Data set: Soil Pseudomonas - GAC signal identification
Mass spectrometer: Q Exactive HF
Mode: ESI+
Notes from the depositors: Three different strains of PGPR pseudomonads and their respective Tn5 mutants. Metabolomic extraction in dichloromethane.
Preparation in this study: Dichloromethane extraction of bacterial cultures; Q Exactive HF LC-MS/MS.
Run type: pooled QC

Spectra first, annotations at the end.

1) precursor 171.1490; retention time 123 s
Intense	72.0449 [C3H6NO+ loss of C6H13N],89.0713 [C3H9N2O+ loss of C6H10],171.1490 [C9H19N2O+ precursor]
Moderate	83.0860 [C6H11+ loss of C3H8N2O]
Faint	55.0549 [C4H7+]
2) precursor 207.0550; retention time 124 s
Intense	179.0601 [C12H7N2+ loss of CO]
Moderate	197.0709,207.0542 [C13H7N2O+ precursor]
3) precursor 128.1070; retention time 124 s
Intense	72.0812 [C4H10N+ loss of C3H4O],128.1070 [C7H14NO+ precursor]
Moderate	55.0549 [C4H7+ loss of C3H7NO],57.0704 [C4H9+ loss of C3H5NO],58.0294 [C2H4NO+ loss of C5H10],60.0448 [C2H6NO+ loss of C5H8],69.0703 [C5H9+ loss of C2H5NO],83.0858 [C6H11+ loss of CH3NO]
Faint	58.0659 [C3H8N+ loss of C4H6O],86.0967 [C5H12N+ loss of C2H2O],111.0920
4) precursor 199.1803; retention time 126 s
Intense	74.0970 [C4H12N+]
Moderate	100.0760 [C5H10NO+ loss of C6H13N],199.1804 [C11H23N2O+ precursor]
Faint	72.0449 [C3H6NO+],83.0860 [C6H11+]
5) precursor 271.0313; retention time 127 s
Intense	108.0446 [C6H6NO+],156.0112 [C6H6NO2S+]
Moderate	92.0497 [C6H6N+]
Faint	68.0500 [C4H6N+],116.0278 [C3H6N3S+],223.8414
6) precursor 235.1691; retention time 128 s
Intense	57.0705 [C4H9+],179.1063 [C11H15O2+ loss of C4H8],235.1691 [C15H23O2+ precursor]
Faint	56.9015,205.0402,211.9279,220.9336
7) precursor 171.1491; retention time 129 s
Intense	72.0449 [C3H6NO+ loss of C6H13N],89.0713 [C3H9N2O+ loss of C6H10],171.1490 [C9H19N2O+ precursor]
Moderate	83.0860 [C6H11+ loss of C3H8N2O]
Faint	55.0549 [C4H7+]
8) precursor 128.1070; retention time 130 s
Intense	72.0813 [C4H10N+ loss of C3H4O],128.1070 [C7H14NO+ precursor]
Moderate	55.0548 [C4H7+ loss of C3H7NO],57.0705 [C4H9+ loss of C3H5NO],58.0294 [C2H4NO+ loss of C5H10],60.0450 [C2H6NO+ loss of C5H8],69.0703 [C5H9+ loss of C2H5NO],83.0859 [C6H11+ loss of CH3NO]
Faint	58.0658 [C3H8N+ loss of C4H6O],70.0658 [C4H8N+ loss of C3H6O],86.0968 [C5H12N+ loss of C2H2O],100.0761 [C5H10NO+ loss of C2H4],111.0915
9) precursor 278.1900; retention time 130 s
Intense	91.0547 [C7H7+],105.0701 [C8H9+],117.0701 [C9H9+],233.1317,278.1898 [C20H24N+ precursor]
Moderate	84.0812 [C5H10N+],155.0851 [C12H11+],191.0857 [C15H11+ loss of C5H13N],218.1093 [C17H14+•],220.9751
Faint	58.0657 [C3H8N+],74.0381,129.0705 [C10H9+],178.0771,179.0851 [C14H11+ loss of C6H13N],205.1013 [C16H13+ loss of C4H11N],267.8819,270.1355
10) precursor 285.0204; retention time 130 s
Intense	108.0446 [C6H6NO+],156.0112 [C6H6NO2S+]
Moderate	92.0498 [C6H6N+]
Faint	68.0500 [C4H6N+],110.0602 [C6H8NO+],130.0166 [C4H5ClN3+],285.0209 [C10H10ClN4O2S+ precursor]
11) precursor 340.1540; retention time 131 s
Intense	58.0657 [C3H8N+]
Moderate	179.0853 [C14H11+],322.1432 [C20H20NO3+ loss of H2O]
Faint	55.0486,225.0127,324.1871
12) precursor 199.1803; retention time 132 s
Intense	74.0969 [C4H12N+]
Moderate	100.0759 [C5H10NO+ loss of C6H13N],199.1803 [C11H23N2O+ precursor]
Faint	72.0449 [C3H6NO+],83.0859 [C6H11+]
13) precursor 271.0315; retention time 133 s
Intense	108.0445 [C6H6NO+],156.0112 [C6H6NO2S+]
Moderate	68.0500 [C4H6N+],92.0496 [C6H6N+]
Faint	110.0609 [C6H8NO+],113.8555,225.0231,242.0125,271.0304 [C9H11N4O2S2+ precursor]
14) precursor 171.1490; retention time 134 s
Intense	72.0449 [C3H6NO+ loss of C6H13N],89.0713 [C3H9N2O+ loss of C6H10],171.1489 [C9H19N2O+ precursor]
Moderate	83.0860 [C6H11+ loss of C3H8N2O]
Faint	55.0549 [C4H7+]
15) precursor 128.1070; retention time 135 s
Intense	72.0813 [C4H10N+ loss of C3H4O],128.1069 [C7H14NO+ precursor]
Moderate	55.0548 [C4H7+ loss of C3H7NO],57.0704 [C4H9+ loss of C3H5NO],58.0294 [C2H4NO+ loss of C5H10],60.0449 [C2H6NO+ loss of C5H8],69.0703 [C5H9+ loss of C2H5NO],83.0858 [C6H11+ loss of CH3NO]
Faint	86.0967 [C5H12N+ loss of C2H2O],111.0916
16) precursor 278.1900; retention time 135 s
Intense	91.0545 [C7H7+],105.0702 [C8H9+],117.0700 [C9H9+],233.1318 [C18H17+ loss of C2H7N],278.1898 [C20H24N+ precursor]
Moderate	84.0812 [C5H10N+],155.0848 [C12H11+],191.0849 [C15H11+ loss of C5H13N],205.1007 [C16H13+ loss of C4H11N],218.1093 [C17H14+•]
Faint	106.8456,129.0692 [C10H9+],193.1006 [C15H13+ loss of C5H11N],267.8827
17) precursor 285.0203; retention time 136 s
Intense	108.0445 [C6H6NO+],156.0111 [C6H6NO2S+]
Moderate	92.0498 [C6H6N+]
Faint	68.0501 [C4H6N+],110.0604 [C6H8NO+],130.0164 [C4H5ClN3+],285.0195 [C10H10ClN4O2S+ precursor]
18) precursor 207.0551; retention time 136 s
Intense	179.0602 [C12H7N2+ loss of CO]
Moderate	197.0715,207.0554 [C13H7N2O+ precursor]
Faint	117.0550
19) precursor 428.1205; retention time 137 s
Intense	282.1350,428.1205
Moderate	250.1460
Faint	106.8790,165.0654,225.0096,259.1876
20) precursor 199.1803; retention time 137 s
Intense	74.0969 [C4H12N+]
Moderate	100.0760 [C5H10NO+ loss of C6H13N],199.1803 [C11H23N2O+ precursor]
Faint	72.0449 [C3H6NO+],83.0859 [C6H11+]
21) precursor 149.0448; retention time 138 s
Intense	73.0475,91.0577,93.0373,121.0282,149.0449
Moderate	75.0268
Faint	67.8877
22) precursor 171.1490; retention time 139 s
Intense	72.0449 [C3H6NO+ loss of C6H13N],89.0713 [C3H9N2O+ loss of C6H10],171.1489 [C9H19N2O+ precursor]
Moderate	83.0860 [C6H11+ loss of C3H8N2O]
Faint	55.0549 [C4H7+]
23) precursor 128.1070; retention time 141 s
Intense	72.0813 [C4H10N+ loss of C3H4O],128.1069 [C7H14NO+ precursor]
Moderate	55.0549 [C4H7+ loss of C3H7NO],57.0704 [C4H9+ loss of C3H5NO],58.0294 [C2H4NO+ loss of C5H10],60.0449 [C2H6NO+ loss of C5H8],69.0703 [C5H9+ loss of C2H5NO],83.0858 [C6H11+ loss of CH3NO]
Faint	58.0656 [C3H8N+ loss of C4H6O],86.0967 [C5H12N+ loss of C2H2O],111.0916
24) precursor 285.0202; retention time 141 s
Intense	108.0446 [C6H6NO+],156.0112 [C6H6NO2S+]
Moderate	92.0497 [C6H6N+]
Faint	68.0500 [C4H6N+],285.0164
25) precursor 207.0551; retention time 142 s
Intense	179.0600 [C12H7N2+ loss of CO]
Moderate	197.0704,207.0554 [C13H7N2O+ precursor]

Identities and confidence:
1 (171.1490): Likely formula C9H18N2O ([M+H]+, ion C9H19N2O+).
Ranked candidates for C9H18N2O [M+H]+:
3-Cyclohexyl-1,1-dimethylurea, CN(C)C(=O)NC1CCCCC1: 0.28
none of these: 0.72
2 (207.0550): phenazine-1-carboxylic acid, O=C(O)c1cccc2nc3ccccc3nc12; C13H8N2O2, [M+H-H2O]+. No standard was run.
Ranked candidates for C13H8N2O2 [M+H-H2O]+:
phenazine-1-carboxylic acid, O=C(O)c1cccc2nc3ccccc3nc12: 0.96
none of these: 0.04
3 (128.1070): Composition C7H14NO+; not identified further.
4 (199.1803): Likely formula C11H22N2O ([M+H]+, ion C11H23N2O+). Class: Organic carbonic acids and derivatives.
Ranked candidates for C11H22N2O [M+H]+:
3-cyclohexyl-1,1-diethylurea, CCN(CC)C(=O)NC1CCCCC1: 0.20
none of these: 0.80
5 (271.0313): Level 2: sulfamethizole | C9H10N4O2S2 | [M+H]+ | Cc1nnc(NS(=O)(=O)c2ccc(N)cc2)s1. Compound class: Benzenoids / Benzene and substituted derivatives.
6 (235.1691): Likely formula C15H22O2 ([M+H]+, ion C15H23O2+).
Ranked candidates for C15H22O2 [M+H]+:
3,5-Ditert-butyl-4-hydroxybenzaldehyde, CC(C)(C)c1cc(C=O)cc(C(C)(C)C)c1O: 0.47
3,5-Di-tert-butylsalicylaldehyde, CC(C)(C)c1cc(C=O)c(O)c(C(C)(C)C)c1: 0.05
none of these: 0.48
7 (171.1491): Likely formula C9H18N2O ([M+H]+, ion C9H19N2O+).
Ranked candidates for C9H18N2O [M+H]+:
3-Cyclohexyl-1,1-dimethylurea, CN(C)C(=O)NC1CCCCC1: 0.28
none of these: 0.72
8 (128.1070): Composition C7H14NO+; not identified further.
9 (278.1900): Composition C20H24N+; not identified further. Class: Dibenzocycloheptenes.
10 (285.0204): Level 2: Sulfachloropyridazine | C10H9ClN4O2S | [M+H]+ | Nc1ccc(S(=O)(=O)Nc2ccc(Cl)nn2)cc1. Compound class: Benzenoids / Benzene and substituted derivatives.
11 (340.1540): Composition C20H22NO4+; not identified further.
12 (199.1803): Likely formula C11H22N2O ([M+H]+, ion C11H23N2O+). Class: Organic carbonic acids and derivatives.
Ranked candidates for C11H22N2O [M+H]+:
3-cyclohexyl-1,1-diethylurea, CCN(CC)C(=O)NC1CCCCC1: 0.20
none of these: 0.80
13 (271.0315): Level 2: sulfamethizole | C9H10N4O2S2 | [M+H]+ | Cc1nnc(NS(=O)(=O)c2ccc(N)cc2)s1
14 (171.1490): Likely formula C9H18N2O ([M+H]+, ion C9H19N2O+).
Ranked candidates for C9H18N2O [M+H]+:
3-Cyclohexyl-1,1-dimethylurea, CN(C)C(=O)NC1CCCCC1: 0.28
none of these: 0.72
15 (128.1070): Composition C7H14NO+; not identified further.
16 (278.1900): Composition C20H24N+; not identified further. Class: Dibenzocycloheptenes.
17 (285.0203): [M+H]+, C10H9ClN4O2S, Nc1ccc(S(=O)(=O)Nc2ccc(Cl)nn2)cc1, Sulfachloropyridazine [level 2]. Compound class: Benzenoids > Benzene and substituted derivatives.
18 (207.0551): phenazine-1-carboxylic acid, O=C(O)c1cccc2nc3ccccc3nc12; C13H8N2O2, [M+H-H2O]+. No standard was run.
Ranked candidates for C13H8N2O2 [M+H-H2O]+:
phenazine-1-carboxylic acid, O=C(O)c1cccc2nc3ccccc3nc12: 0.96
none of these: 0.04
19 (428.1205): No confident match or formula.
20 (199.1803): Likely formula C11H22N2O ([M+H]+, ion C11H23N2O+).
Ranked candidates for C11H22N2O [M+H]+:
3-cyclohexyl-1,1-diethylurea, CCN(CC)C(=O)NC1CCCCC1: 0.20
none of these: 0.80
21 (149.0448): No confident match or formula.
22 (171.1490): Likely formula C9H18N2O ([M+H]+, ion C9H19N2O+).
Ranked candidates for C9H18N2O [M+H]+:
3-Cyclohexyl-1,1-dimethylurea, CN(C)C(=O)NC1CCCCC1: 0.28
none of these: 0.72
23 (128.1070): Composition C7H14NO+; not identified further.
24 (285.0202): Neutral formula C10H9ClN4O2S ([M+H]+); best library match Sulfachloropyridazine, SMILES Nc1ccc(S(=O)(=O)Nc2ccc(Cl)nn2)cc1. Belongs to Benzenoids > Benzene and substituted derivatives.
25 (207.0551): phenazine-1-carboxylic acid, O=C(O)c1cccc2nc3ccccc3nc12; C13H8N2O2, [M+H-H2O]+. No standard was run.
Ranked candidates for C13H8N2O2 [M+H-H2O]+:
phenazine-1-carboxylic acid, O=C(O)c1cccc2nc3ccccc3nc12: 0.96
none of these: 0.04
